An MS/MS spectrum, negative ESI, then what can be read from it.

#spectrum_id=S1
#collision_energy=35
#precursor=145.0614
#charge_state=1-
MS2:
* (127.0511, 100.0) <C5H7N2O2- (H2O lost)>
* (145.0614, 90.1) <precursor>
* (101.0604, 86.0)
* (109.0405, 65.6) <C5H5N2O- (2 H2O lost)>
* (83.0500, 46.1)
* (128.0352, 42.7) <C5H6NO3- (NH3 lost)>
* (84.0451, 18.5) <C4H6NO- (CH3NO2 lost)>
* (86.0246, 15.7)
* (119.8930, 15.5)
* (99.0509, 14.6)
$$$$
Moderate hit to Glutamine, NC(=O)CCC(N)C(=O)O; C5H10N2O3 as [M-H]-. The formula is firmer than the structure. Ambiguous: Ala-gly (CC(N)C(=O)NCC(=O)O) fits too. Retention 5.3 min.

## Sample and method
Mass spectrometer: Thermo Orbitrap Exploris 480
Preparation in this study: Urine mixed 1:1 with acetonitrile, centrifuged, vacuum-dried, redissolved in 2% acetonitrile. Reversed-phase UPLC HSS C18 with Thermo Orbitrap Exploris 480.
Run type: pooled QC
Sample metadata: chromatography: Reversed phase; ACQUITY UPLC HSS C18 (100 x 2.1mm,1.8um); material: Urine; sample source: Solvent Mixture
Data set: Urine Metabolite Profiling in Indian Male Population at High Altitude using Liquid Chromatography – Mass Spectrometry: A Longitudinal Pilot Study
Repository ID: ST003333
